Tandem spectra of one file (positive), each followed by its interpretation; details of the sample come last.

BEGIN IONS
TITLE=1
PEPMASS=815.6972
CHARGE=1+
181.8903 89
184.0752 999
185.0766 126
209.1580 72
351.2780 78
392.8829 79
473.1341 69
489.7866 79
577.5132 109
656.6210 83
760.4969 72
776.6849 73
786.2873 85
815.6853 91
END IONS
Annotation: Level 3: SM 42:1;O2 | C47H95N2O6P | [M+H]+. Observed at 7.7 min.
Peak assignments: m/z 184.0752 C12H10NO+; m/z 776.6849 C45H95NO6P+ loss of C2HN

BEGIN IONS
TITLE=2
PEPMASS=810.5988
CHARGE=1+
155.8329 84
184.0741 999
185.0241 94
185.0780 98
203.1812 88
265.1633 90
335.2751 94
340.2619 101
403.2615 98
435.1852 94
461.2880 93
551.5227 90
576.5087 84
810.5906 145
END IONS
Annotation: Level 3: PC 38:4 | C46H84NO8P | [M+H]+. Observed at 8.0 min.
Peak assignments: m/z 184.0741 C5H15NO4P+; m/z 203.1812 C15H23+; m/z 335.2751 C25H35+; m/z 551.5227 C39H67O+; m/z 576.5087 C33H71NO4P+

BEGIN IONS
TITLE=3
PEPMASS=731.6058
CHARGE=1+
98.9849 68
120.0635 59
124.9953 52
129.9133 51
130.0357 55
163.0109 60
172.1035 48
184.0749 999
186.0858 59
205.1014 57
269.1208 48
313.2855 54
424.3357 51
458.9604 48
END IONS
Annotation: [M+H]+ of SM 36:1;O2, C41H83N2O6P (rule-based lipid annotation). Observed at 8.8 min.
Peak assignments: m/z 98.9849 H4O4P+; m/z 205.1014 C16H13+; m/z 313.2855 C18H37N2O2+

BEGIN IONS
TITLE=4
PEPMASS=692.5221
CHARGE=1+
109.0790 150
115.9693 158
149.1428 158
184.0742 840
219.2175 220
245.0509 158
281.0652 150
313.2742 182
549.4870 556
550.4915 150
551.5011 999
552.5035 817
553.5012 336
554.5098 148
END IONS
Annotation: Composition C37H75NO8P+; not identified further. Likely class: Glycerophospholipids. Observed at 8.9 min.
Peak assignments: m/z 313.2742 C19H37O3+; m/z 549.4870 C35H65O4+ loss of C2H10NO4P; m/z 551.5011 C35H67O4+ loss of C2H8NO4P

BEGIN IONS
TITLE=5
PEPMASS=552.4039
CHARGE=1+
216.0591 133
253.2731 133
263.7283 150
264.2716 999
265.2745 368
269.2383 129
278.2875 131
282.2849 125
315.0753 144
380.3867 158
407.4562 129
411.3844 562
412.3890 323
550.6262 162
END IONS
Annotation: Lipid: LPE 23:0 (C28H58NO7P, [M+H]+). The spectrum gives chain length, not branching or attachment site. Observed at 9.3 min.
Peak assignments: m/z 380.3867 C25H50NO+ loss of C3H9O6P; m/z 411.3844 C26H51O3+ loss of C2H8NO4P

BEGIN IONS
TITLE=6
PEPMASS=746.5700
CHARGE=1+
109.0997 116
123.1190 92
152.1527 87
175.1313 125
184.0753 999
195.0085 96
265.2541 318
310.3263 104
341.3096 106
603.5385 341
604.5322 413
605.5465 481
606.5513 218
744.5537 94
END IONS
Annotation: Composition C41H81NO8P+; not identified further. Observed at 9.9 min.
Peak assignments: m/z 184.0753 C12H10NO+; m/z 265.2541 C18H33O+; m/z 603.5385 C39H71O4+ loss of C2H10NO4P; m/z 604.5322 C38H70NO4+ loss of C3H11O4P; m/z 605.5465 C39H73O4+ loss of C2H8NO4P

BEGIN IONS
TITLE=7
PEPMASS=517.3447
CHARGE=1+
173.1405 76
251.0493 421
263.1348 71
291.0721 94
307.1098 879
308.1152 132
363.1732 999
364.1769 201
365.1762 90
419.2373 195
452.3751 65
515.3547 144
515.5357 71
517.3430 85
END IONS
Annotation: Ion C31H50O4P+, likely [M+H]+ of C31H49O4P; structure open. Likely class: Organic phosphoric acids and derivatives. Observed at 10.3 min.
Chance of each structure for C31H49O4P [M+H]+: 14% CC(C)OP(=O)(Oc1ccc(C(C)(C)C)cc1C(C)(C)C)Oc1ccc(C(C)(C)C)cc1C(C)(C)C (in silico); 6% CCCOP(=O)(Oc1ccc(C(C)(C)C)cc1C(C)(C)C)Oc1ccc(C(C)(C)C)cc1C(C)(C)C (in silico); 80% something else
Peak assignments: m/z 307.1098 C16H20O4P+; m/z 363.1732 C20H28O4P+ loss of C11H22; m/z 419.2373 C24H36O4P+ loss of C7H14; m/z 517.3430 precursor

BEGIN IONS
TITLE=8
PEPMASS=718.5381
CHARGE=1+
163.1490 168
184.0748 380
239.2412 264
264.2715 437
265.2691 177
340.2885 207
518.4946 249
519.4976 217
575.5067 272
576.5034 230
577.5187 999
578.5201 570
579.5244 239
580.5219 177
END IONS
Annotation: Composition C39H77NO8P+; not identified further. Observed at 10.8 min.
Peak assignments: m/z 163.1490 C12H19+; m/z 518.4946 C34H64NO2+; m/z 575.5067 C37H67O4+ loss of C2H10NO4P; m/z 577.5187 C37H69O4+ loss of C2H8NO4P

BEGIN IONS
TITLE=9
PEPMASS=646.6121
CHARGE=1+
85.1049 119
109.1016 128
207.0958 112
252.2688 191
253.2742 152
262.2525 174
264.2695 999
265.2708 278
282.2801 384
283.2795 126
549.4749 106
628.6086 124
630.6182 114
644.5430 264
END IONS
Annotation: ceramide; Cer 18:1;O2/24:2; C42H79NO3; [M+H]+. Observed at 11.1 min.
Peak assignments: m/z 109.1016 C8H13+; m/z 252.2688 C17H34N+; m/z 262.2525 C18H32N+; m/z 264.2695 C18H34N+; m/z 282.2801 C18H36NO+

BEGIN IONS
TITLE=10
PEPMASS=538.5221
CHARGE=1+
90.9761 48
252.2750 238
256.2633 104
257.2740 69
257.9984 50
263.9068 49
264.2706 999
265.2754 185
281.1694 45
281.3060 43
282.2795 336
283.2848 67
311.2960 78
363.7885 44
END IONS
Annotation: Cer 18:1;O2/16:0, C34H67NO3, [M+H]+; ceramide by its class-specific fragments. Observed at 12.5 min.
Peak assignments: m/z 256.2633 C16H34NO+; m/z 264.2706 C18H34N+; m/z 282.2795 C18H36NO+; m/z 311.2960 C20H39O2+

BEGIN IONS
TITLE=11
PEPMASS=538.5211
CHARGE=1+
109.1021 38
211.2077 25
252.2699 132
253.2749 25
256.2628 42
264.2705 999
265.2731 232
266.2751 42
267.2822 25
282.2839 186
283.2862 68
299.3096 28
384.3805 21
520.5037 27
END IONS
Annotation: Tentative: Cer 18:1;O2/16:0 (C34H67NO3, [M+H]+). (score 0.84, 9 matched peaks). Observed at 12.5 min.
Peak assignments: m/z 252.2699 C17H34N+; m/z 256.2628 C16H34NO+; m/z 264.2705 C18H34N+

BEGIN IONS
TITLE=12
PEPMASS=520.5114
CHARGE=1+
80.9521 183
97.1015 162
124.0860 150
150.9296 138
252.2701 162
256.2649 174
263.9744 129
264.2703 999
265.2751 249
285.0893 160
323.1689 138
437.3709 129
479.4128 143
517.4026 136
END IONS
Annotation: Fragments are those of a ceramide. Mass fits Cer 18:1;O2/16:0, C34H67NO3, as [M+H-H2O]+. Double-bond positions are not determined. Observed at 12.5 min.
Peak assignments: m/z 97.1015 C7H13+; m/z 252.2701 C17H34N+; m/z 256.2649 C16H34NO+; m/z 264.2703 C18H34N+

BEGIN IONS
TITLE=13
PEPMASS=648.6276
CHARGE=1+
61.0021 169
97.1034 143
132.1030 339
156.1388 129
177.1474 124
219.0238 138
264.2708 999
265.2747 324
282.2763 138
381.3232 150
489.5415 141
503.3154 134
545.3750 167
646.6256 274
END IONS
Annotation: ceramide; Cer 18:1;O2/24:1; C42H81NO3; [M+H]+. Observed at 12.7 min.
Peak assignments: m/z 132.1030 C6H14NO2+; m/z 156.1388 C9H18NO+; m/z 177.1474 C9H21O3+; m/z 264.2708 C18H34N+; m/z 489.5415 C35H69+ loss of C7H13NO3

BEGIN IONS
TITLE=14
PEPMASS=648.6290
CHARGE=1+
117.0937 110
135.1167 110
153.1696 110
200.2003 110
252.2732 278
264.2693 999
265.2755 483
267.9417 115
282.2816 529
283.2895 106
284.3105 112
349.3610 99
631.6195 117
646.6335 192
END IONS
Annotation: Head-group and chain ions give ceramide: Cer 18:1;O2/24:1, C42H81NO3, [M+H]+. Double-bond positions are not determined. Observed at 12.9 min.
Peak assignments: m/z 135.1167 C10H15+; m/z 200.2003 C12H26NO+; m/z 264.2693 C18H34N+; m/z 282.2816 C18H36NO+

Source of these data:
Study organism: Homo sapiens
Instrument: maXis
Preparation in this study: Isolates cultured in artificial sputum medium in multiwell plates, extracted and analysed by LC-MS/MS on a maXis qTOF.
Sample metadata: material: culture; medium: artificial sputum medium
Dataset: CF Strains ASM Media
Tags: Cystic Fibrosis, isolates, pathogen
